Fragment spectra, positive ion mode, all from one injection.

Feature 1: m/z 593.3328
strong (>30%): 180.1016 [C10H14NO2+] 301.1543 [C17H21N2O3+]
medium (5-30%): 302.1569
weak (<5%): 50.8951 85.0301 133.0621 152.1151 161.1334 171.1165 181.1022 184.0769 192.1169 199.1170 213.8484 244.0974 259.0000 264.2242 268.1521 273.1598 [C16H21N2O2+] 289.1573 297.1693 299.1399 300.1416 301.0789 303.1626 305.1938 343.1687 391.3336 401.2579 462.2642 465.2303 466.2343 467.2285 536.2791 540.2693 591.3329
Interpretation: Ion formula C33H45N4O6+; adduct and structure open. Estimated probability 1.00. RT 236 s.

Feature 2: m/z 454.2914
strong (>30%): 282.2757 313.2732 [C19H37O3+ (loss of C2H8NO4P)] 314.2794
medium (5-30%): 93.0657 98.9840 [H4O4P+] 103.0782 107.0868 121.1046 125.9358 144.0129 150.0102 155.0102 [C3H8O5P+] 156.0420 [C3H11NO4P+] 159.0823 161.0348 163.1492 [C12H19+] 173.0217 [C3H10O6P+] 180.1227 [C7H18NO4+] 187.1481 [C14H19+] 193.0307 195.1188 199.1058 200.9138 206.1925 209.1322 [C16H17+] 223.0693 226.1223 [C15H16NO+] 251.1679 258.2666 279.2440 297.1248 314.1435 316.3002 327.2339 329.1793 376.1211
Interpretation: Lipid: LPE 16:0 (C21H44NO7P, [M+H]+). RT 211 s.

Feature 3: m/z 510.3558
strong (>30%): 184.0738 [C5H15NO4P+]
medium (5-30%): 86.0968 [C5H12N+] 104.1067 [C5H14NO+] 111.0805 [C7H11O+] 124.9987 161.1310 165.0914 [C10H13O2+] 185.0763 200.1272 [C10H18NO3+] 313.2690 327.2845 339.2855 353.2801 [C18H42O4P+ (loss of C7H11NO3)] 493.3599
weak (<5%): 95.0895 107.0894 110.0733 132.0626 137.1381 148.1261 159.1235 161.0096 180.0800 [C13H10N+] 185.1308 187.1446 198.0880 [C6H17NO4P+] 199.0919 202.1664 203.0905 206.1269 225.1174 257.1671 353.9991 464.2215 489.3450 510.3528 [precursor]
Interpretation: lysophosphatidylcholine; LPC 17:0; C25H52NO7P; [M+H]+. RT 227 s.

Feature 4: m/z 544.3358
strong (>30%): 104.1070 [C5H14NO+] 146.9815 [C2H5NaO4P+] 184.0742 339.2897 [C21H39O3+] 485.2633 [C23H43NaO7P+ (loss of C3H9N)] 486.2629
medium (5-30%): 86.0981 105.1089 119.0846 124.9984 135.1215 185.0758 258.1082 361.2727 441.2437 487.2674 488.2745 [C22H44NNaO7P+ (loss of C4H8)] 528.3492 544.3346 [precursor]
weak (<5%): 98.9852 107.0709 112.0847 134.1026 140.0718 142.9386 161.1285 164.9977 176.9926 211.2011 226.0806 253.1318 267.9829 284.1209 340.2931 363.2674 485.1797
Interpretation: Ion formula C26H52NNaO7P+; adduct and structure open. Estimated probability 1.00. RT 225 s.

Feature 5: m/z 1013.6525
strong (>30%): 459.2477 518.3210
medium (5-30%): 104.1070 [C5H14NO+] 184.0736 460.2511 496.3395 519.3234 520.3272 1013.6503 [precursor]
weak (<5%): 86.0967 105.1094 461.2504 510.3555 522.3542 599.4381 762.9786 1011.1500
Interpretation: Ion formula C48H100N2NaO14P2+; adduct and structure open. Estimated probability 0.99. RT 219 s.

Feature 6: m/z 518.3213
strong (>30%): 146.9821 [C2H5NaO4P+] 184.0739 313.2740 [C19H37O3+] 459.2463 [C21H41NaO7P+ (loss of C3H9N)]
medium (5-30%): 86.0959 [C5H12N+] 104.1073 [C5H14NO+] 109.1031 125.0008 185.0782 258.1100 314.2760 460.2526 518.3224 [precursor]
weak (<5%): 87.1011 95.0780 105.1104 123.1158 147.9872 164.9944 176.9915 177.1534 181.0318 221.2322 239.2337 241.2498 257.2485 275.2577 [C16H35O3+] 299.1881 311.2562 443.2570 457.2391 461.2541 499.3462 502.3314 515.3304 516.3365
Interpretation: Ion formula C24H50NNaO7P+; adduct and structure open. Likely class: Glycerophospholipids. Estimated probability 1.00. RT 212 s.

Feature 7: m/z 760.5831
strong (>30%): 184.0742 [C5H15NO4P+]
medium (5-30%): 104.1062 [C5H14NO+] 124.9991 [C2H6O4P+] 185.0778 459.2488 485.7773 515.3088 515.8175 518.3221 [C26H49NO7P+]
weak (<5%): 84.0396 86.0955 105.1100 133.1013 159.0900 187.0814 198.0873 255.2483 276.0522 277.2247 279.1711 303.1174 314.0591 330.1477 343.2282 460.2532 461.2547 478.3272 496.3383 497.3426 511.3672 515.9632 519.3290 534.2812 555.1671 744.4642 760.5869 [precursor]
Interpretation: [M+H]+ of PC 34:1, C42H82NO8P (rule-based lipid annotation). RT 216 s.

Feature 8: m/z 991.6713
strong (>30%): 496.3406
medium (5-30%): 104.1075 [C5H14NO+] 184.0743 [C5H15NO4P+] 497.3430 991.6700 [precursor]
weak (<5%): 185.0770 478.3293 479.3323 498.3450 510.3544
Interpretation: Ion formula C48H101N2O14P2+; adduct and structure open. Estimated probability 0.98. RT 218 s.

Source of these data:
Organism: Mus musculus
Instrument: impact
Material: feces
Genotype: ApoE knockout
Title: ApoE-Knockout Mice Hypoxia Antibiotics
Tags: Fecal, Mouse, Hypoxia
